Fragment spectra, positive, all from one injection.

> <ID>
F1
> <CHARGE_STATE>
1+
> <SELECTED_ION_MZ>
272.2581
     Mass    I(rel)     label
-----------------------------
  86.0600         6 C4H8NO+
 100.0758        20 C5H10NO+
 192.9092         4
 248.9003         5
 254.2477       100 C16H32NO+ (loss of H2O)
 272.2577        66 C16H34NO2+ precursor
$$$$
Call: Likely formula C16H33NO2 ([M+H]+, ion C16H34NO2+). Elutes at 5.1 min.
Ranked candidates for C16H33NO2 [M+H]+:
CCCCCCCCCCCCN1CCOC(O)C1 (in silico): 0.11
not listed: 0.89

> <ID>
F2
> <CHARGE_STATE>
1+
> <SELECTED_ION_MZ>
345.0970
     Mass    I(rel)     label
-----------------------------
  53.9784         3
  69.0088         3
 211.8276         4
 284.0664         6 C16H12O5+•
 299.0540        16 C16H11O6+ (loss of C2H6O)
 301.0686         6
 315.0486        16 C16H11O7+ (loss of C2H6)
 330.0723         8 C17H14O7+•
 345.0971       100 C18H17O7+ precursor
$$$$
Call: Likely formula C18H16O7 ([M+H]+, ion C18H17O7+). Elutes at 3.9 min.
Ranked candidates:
Cirsilineol, COc1cc(-c2cc(=O)c3c(O)c(OC)c(OC)cc3o2)ccc1O as [M+H]+: 0.31
2-(3,4,5-trimethoxyphenyl)chromenylium-3,5,7-triol, COc1cc(-c2[o+]c3cc(O)cc(O)c3cc2O)cc(OC)c1OC as [M]+: 0.11
Eupatorin, COc1ccc(-c2cc(=O)c3c(O)c(OC)c(OC)cc3o2)cc1O as [M+H]+: 0.07
Pachypodol, COc1cc(O)c2c(=O)c(OC)c(-c3ccc(O)c(OC)c3)oc2c1 as [M+H]+: 0.05
not listed: 0.46

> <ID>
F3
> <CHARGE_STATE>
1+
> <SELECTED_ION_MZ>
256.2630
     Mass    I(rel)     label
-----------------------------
  57.0703         5   C4H9+
  88.0755        11 C4H10NO+
 102.0910         3 C5H12NO+
 123.8827         2
 124.9164         3
 192.0855         3
 256.2632       100 C16H34NO+ precursor
$$$$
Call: Likely formula C16H33NO ([M+H]+, ion C16H34NO+). Elutes at 7.6 min.
Ranked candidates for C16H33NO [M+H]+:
Palmitamide, CCCCCCCCCCCCCCCC(N)=O: 0.42
4-Dodecylmorpholine, CCCCCCCCCCCCN1CCOCC1: 0.04
not listed: 0.54

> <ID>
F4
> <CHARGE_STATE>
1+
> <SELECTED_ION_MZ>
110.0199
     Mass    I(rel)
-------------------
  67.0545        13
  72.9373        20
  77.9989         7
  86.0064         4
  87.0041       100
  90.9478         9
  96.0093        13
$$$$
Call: Unknown. Elutes at 6.7 min.

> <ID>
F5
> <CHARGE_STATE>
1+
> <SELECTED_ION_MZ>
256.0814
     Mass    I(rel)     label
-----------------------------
  70.0654         4  C4H8N+
  84.0809        42 C5H10N+
  85.0284        28 C4H5O2+
  85.0648         5  C5H9O+
 108.0444        13 C6H6NO+
 126.0549       100 C6H8NO2+
 130.0863        19
 210.1109         5
 256.0818        46 C11H14NO6+ precursor
$$$$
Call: Ion formula C11H14NO6+; adduct and structure open. Elutes at 0.4 min.
Ranked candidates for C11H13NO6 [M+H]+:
Diroximel, COC(=O)C=CC(=O)OCCN1C(=O)CCC1=O: 0.34
2-(3-hydroxy-2-methyl-4-oxo-1-pyridinyl)pentanedioic acid, Cc1c(O)c(=O)ccn1C(CCC(=O)O)C(=O)O: 0.20
not listed: 0.46

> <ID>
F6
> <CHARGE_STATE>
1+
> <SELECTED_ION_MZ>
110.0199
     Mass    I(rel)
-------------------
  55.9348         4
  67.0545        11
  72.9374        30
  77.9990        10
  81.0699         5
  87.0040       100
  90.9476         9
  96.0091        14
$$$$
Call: Not annotated. Elutes at 6.2 min.

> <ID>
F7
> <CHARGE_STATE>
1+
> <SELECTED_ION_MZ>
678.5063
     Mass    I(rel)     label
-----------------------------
  51.9175         6
  55.0546         7   C4H7+
  57.0703        43   C4H9+
  67.0545        14   C5H7+
  69.0701        14   C5H9+
  71.0858        47  C5H11+
  81.0700        29   C6H9+
  83.0858        30  C6H11+
  85.1013        28  C6H13+
  95.0854        61  C7H11+
  97.1010        13  C7H13+
 109.1013        17  C8H13+
 137.1324         8 C10H17+
 240.0663         8
 383.9223         7
 444.5040         9
 537.4868       100 C34H65O4+
 538.4927        10
$$$$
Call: Level 3: PE 31:0 | C36H72NO8P | [M+H]+. Sum composition; the individual chains are not resolved. Elutes at 7.7 min.

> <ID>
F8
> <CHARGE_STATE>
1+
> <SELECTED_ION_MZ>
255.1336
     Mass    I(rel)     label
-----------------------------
  70.0654        15  C4H8N+
  84.0808       100 C5H10N+
  85.0650        22  C5H9O+
  97.0284        11 C5H5O2+
 108.0445        27 C6H6NO+
 110.0712         6
 126.0550        84 C6H8NO2+
 130.0501        27 C5H8NO3+
 130.0862        51 C6H12NO2+
 152.0703         5 C8H10NO2+
 172.9528         6
 174.9910         5
 193.0024         5
 210.1122        14 C11H16NO3+ (loss of CH3NO)
 237.0871        15
 238.1078         4 C12H16NO4+ (loss of NH3)
 255.1344        58 C12H19N2O4+ precursor
$$$$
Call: Ion formula C12H19N2O4+; adduct and structure open. Likely class: Carboxylic acids and derivatives. Elutes at 0.3 min.
Ranked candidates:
NC(CCCC[n+]1cc(O)cc(CO)c1)C(=O)O as [M]+: 0.12
Pyridosine, Cc1cc(=O)c(O)cn1CCCCC(N)C(=O)O as [M+H]+: 0.10
Cc1c(O)c(=O)ccn1CCCCC(N)C(=O)O as [M+H]+: 0.04
not listed: 0.74

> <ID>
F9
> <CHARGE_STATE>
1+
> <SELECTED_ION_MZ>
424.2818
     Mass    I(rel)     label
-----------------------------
  84.0808        13 C5H10N+
 155.0100         4 C3H8O5P+
 252.2682       100 C17H34N+
 253.2711         6
 270.2792        46 C17H36NO+
 406.2708        18 C20H41NO5P+ (loss of H2O)
 424.2817        18 C20H43NO6P+ precursor
$$$$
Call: Likely formula C20H42NO6P ([M+H]+, ion C20H43NO6P+). Likely class: Glycerophospholipids. Elutes at 5.9 min.

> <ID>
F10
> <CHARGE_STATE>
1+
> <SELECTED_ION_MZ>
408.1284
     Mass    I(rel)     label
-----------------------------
  56.0053         7
  72.8929         7
  76.9265         7
  81.0336        11  C5H5O+
 106.0287        64 C6H4NO+
 124.0393       100 C6H6NO2+
 250.0712        18 C12H12NO5+
 268.0808        15 C12H14NO6+
 285.9562         8
 296.8495         8
 336.1810         8
$$$$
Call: Likely formula C19H21NO9 ([M+H]+, ion C19H22NO9+). Likely class: Organooxygen compounds. Elutes at 2.5 min.
Ranked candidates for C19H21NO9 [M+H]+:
COc1cc(O)ccc1OC1OC(COC(=O)c2cccnc2)C(O)C(O)C1O (in silico): 0.10
COc1cc(OC2OC(COC(=O)c3cccnc3)C(O)C(O)C2O)ccc1O (in silico): 0.04
not listed: 0.86

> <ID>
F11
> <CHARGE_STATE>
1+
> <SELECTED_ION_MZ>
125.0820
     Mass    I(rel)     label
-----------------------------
  83.0604        28 C4H7N2+ (loss of CH2N2)
  84.0445         5
  84.0556         9 C3H6N3+ (loss of C2H3N)
  84.0632         2
  84.0807         3
  85.0759         2 C4H9N2+ (loss of CN2)
  97.0759         2
 107.0602        11
 125.0820       100 C5H9N4+ precursor
$$$$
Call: Ion formula C5H9N4+; adduct and structure open. Elutes at 11.8 min.

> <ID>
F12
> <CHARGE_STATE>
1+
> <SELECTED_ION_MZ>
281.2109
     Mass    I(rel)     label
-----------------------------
  55.0546         6   C4H7+
  64.9309         5
  67.0547         8   C5H7+
  68.9897         6
  69.0703         6   C5H9+
  71.0858        31  C5H11+
  77.0955         6
  79.0544        10   C6H7+
  81.0700        10   C6H9+
  82.9449         9
  91.0538         9   C7H7+
  93.0701         6   C7H9+
  95.0855         8  C7H11+
  99.0804        12 C6H11O+
 107.0852         8  C8H11+
 109.1016        11  C8H13+
 117.0652         6
 131.0627         6
 151.1118        42 C10H15O+
 178.7933         7
 263.2003        67 C17H27O2+ (loss of H2O)
 281.2106       100 C17H29O3+ precursor
$$$$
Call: Ion formula C17H29O3+; adduct and structure open. Elutes at 5.7 min.

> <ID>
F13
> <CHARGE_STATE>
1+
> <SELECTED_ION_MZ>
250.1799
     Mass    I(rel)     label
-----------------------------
  58.0656         7  C3H8N+
  91.0542        80   C7H7+
 158.1176        38 C8H16NO2+ (loss of C7H8)
 250.1800       100 C15H24NO2+ precursor
$$$$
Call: Ion formula C15H24NO2+; adduct and structure open. Elutes at 2.3 min.

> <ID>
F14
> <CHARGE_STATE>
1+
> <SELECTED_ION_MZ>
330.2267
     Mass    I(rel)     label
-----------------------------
  54.0616         4
 108.0834         5
 115.0394         6 C5H7O3+
 116.1071       100 C6H14NO+
 123.1171        28  C9H15+
 124.1437         6
 142.0236         7
 330.2268        32 C17H32NO5+ precursor
$$$$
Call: Likely formula C17H31NO5 ([M+H]+, ion C17H32NO5+). Likely class: Fatty Acyls. Elutes at 2.6 min.
Ranked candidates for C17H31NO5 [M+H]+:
COCCN1C(C)(C)CC(OC(=O)CCCC(=O)O)CC1(C)C (in silico): 0.09
COCCN1C(C)(C)CC(OC(=O)CCC(=O)OC)CC1(C)C (in silico): 0.06
not listed: 0.85

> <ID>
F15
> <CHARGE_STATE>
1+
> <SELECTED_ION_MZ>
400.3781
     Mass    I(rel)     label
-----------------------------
 152.0362         7
 173.1712         9
 175.0234         7
 188.0670         7
 291.2337         9
 311.2943       100 C20H39O2+ (loss of C4H11NO)
 312.2957        10
 378.1927         8
 400.3821        12 C24H50NO3+ precursor
$$$$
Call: Ion formula C24H50NO3+; adduct and structure open. Elutes at 7.6 min.

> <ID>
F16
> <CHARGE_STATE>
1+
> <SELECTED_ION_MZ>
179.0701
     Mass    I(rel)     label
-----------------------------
  55.0184        22  C3H3O+
  91.0543        14 C7H7+ benzyl/tropylium
  95.0491         4 C6H7O+ (loss of C4H4O2)
 105.0695        17 C8H9+ (loss of C2H2O3)
 119.0490        37 C8H7O+ (loss of C2H4O2)
 120.0524         5
 133.0648        16 C9H9O+ (loss of CH2O2)
 133.1007         5
 138.0912         5
 147.0439       100 C9H7O2+ coumaroyl acylium
 161.0597        49 C10H9O2+ (loss of H2O)
 179.0706        54 C10H11O3+ precursor
$$$$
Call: Neutral formula C10H10O3 ([M+H]+); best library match Coniferyl aldehyde, SMILES COc1cc(C=CC=O)ccc1O. Class: Benzenoids / Phenols. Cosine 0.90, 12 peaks. Elutes at 3.1 min.

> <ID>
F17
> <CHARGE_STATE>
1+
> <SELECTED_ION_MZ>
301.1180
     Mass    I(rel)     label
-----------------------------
 227.0816         5 C13H11N2O2+ (loss of C3H6O2)
 227.1183        13 C14H15N2O+ (loss of C2H2O3)
 241.0966         4 C14H13N2O2+ (loss of C2H4O2)
 255.1124       100 C15H15N2O2+ (loss of CH2O2)
 256.1152         5
 301.1168        11 C16H17N2O4+ precursor
$$$$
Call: Likely formula C16H16N2O4 ([M+H]+, ion C16H17N2O4+). Elutes at 3.7 min.
Ranked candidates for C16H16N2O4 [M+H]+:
C=CC1=C(C)C(=CC2=C(C)C(=CCC(=O)O)C(=O)N2)NC1=O (in silico): 0.05
C=CC1=C(C)C(=O)NC1=CC1=C(C)C(=CCC(=O)O)C(=O)N1 (in silico): 0.05
not listed: 0.90

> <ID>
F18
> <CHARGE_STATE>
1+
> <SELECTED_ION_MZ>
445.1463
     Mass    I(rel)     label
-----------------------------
  66.8816         2
 111.9993         2
 205.0756         2
 218.0551         3 C10H11NaO4+•
 219.0616         2 C10H12NaO4+
 248.0639        15
 249.0722         4 C11H14NaO5+
 316.1283         2 C16H21NaO5+•
 415.1360        16 C20H24NaO8+ (loss of CH2O)
 445.1464       100 C21H26NaO9+ precursor
$$$$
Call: Likely formula C21H26O9 ([M+Na]+, ion C21H26NaO9+). Elutes at 2.9 min.
Ranked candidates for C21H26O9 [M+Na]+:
COc1cc(C(O)C(CO)Oc2c(OC)cc(C(=O)CCO)cc2OC)ccc1O: 0.51
not listed: 0.49

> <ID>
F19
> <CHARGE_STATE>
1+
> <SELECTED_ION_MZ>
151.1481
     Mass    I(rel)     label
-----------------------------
  57.0703        19 C4H9+ (loss of C7H10)
  67.0545        17 C5H7+ (loss of C6H12)
  76.9452         4
  81.0701        22 C6H9+ (loss of C5H10)
  82.9282         4
  95.0853        51 C7H11+ (loss of C4H8)
 105.0700         5
 107.9593         5
 109.1012        67 C8H13+ (loss of C3H6)
 123.1175         7 C9H15+ (loss of C2H4)
 151.1481       100 C11H19+ precursor
$$$$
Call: Ion formula C11H19+; adduct and structure open. Elutes at 4.8 min.

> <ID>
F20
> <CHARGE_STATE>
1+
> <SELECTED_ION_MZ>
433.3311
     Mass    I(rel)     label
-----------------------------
  78.9220         6
 109.0274         8 C6H5O2+
 116.0926         7
 116.1018         6
 147.1168        12 C11H15+
 161.1327         9 C12H17+
 255.2105       100 C19H27+
 273.2206        90 C19H29O+
 357.9481         7
 415.3199        17 C27H43O3+ (loss of H2O)
 433.3299         9 C27H45O4+ precursor
$$$$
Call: Ion formula C27H45O4+; adduct and structure open. Elutes at 6.8 min.

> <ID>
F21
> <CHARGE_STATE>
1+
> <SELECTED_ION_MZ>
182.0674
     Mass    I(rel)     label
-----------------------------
  84.0805         1
  87.0441        13
  95.0604        17 C5H7N2+ (loss of CHN3O2)
  96.0443        14
 112.0870         2
 123.0442         6
 136.0758         8
 137.0601         2
 153.0553         2
 154.0502         2
 154.0728         3 C5H8N5O+ (loss of CO)
 154.0973         2
 155.0560         2 C5H7N4O2+ (loss of HCN)
 158.9734         3
 164.0574         2 C6H6N5O+ (loss of H2O)
 164.0712         6
 164.1185         3
 165.0413         2 C6H5N4O2+ (loss of NH3)
 165.0547         3
 167.0437        14 C5H5N5O2+•
 176.9722         2
 182.0673       100 C6H8N5O2+ precursor
$$$$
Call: Likely formula C6H7N5O2 ([M+H]+, ion C6H8N5O2+). Elutes at 0.4 min.

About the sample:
Organism or sample type: Homo sapiens
Acquired on: Q Exactive
Extract: ethanol-water (9:1)
Method: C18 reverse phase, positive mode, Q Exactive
Treatment: sleep restriction/sleep loss
Time: visit 1
Material: stool
Study: ONR Primary - Stool
Keywords: metabolomics, GNPS, Humans, Sleep
Accession: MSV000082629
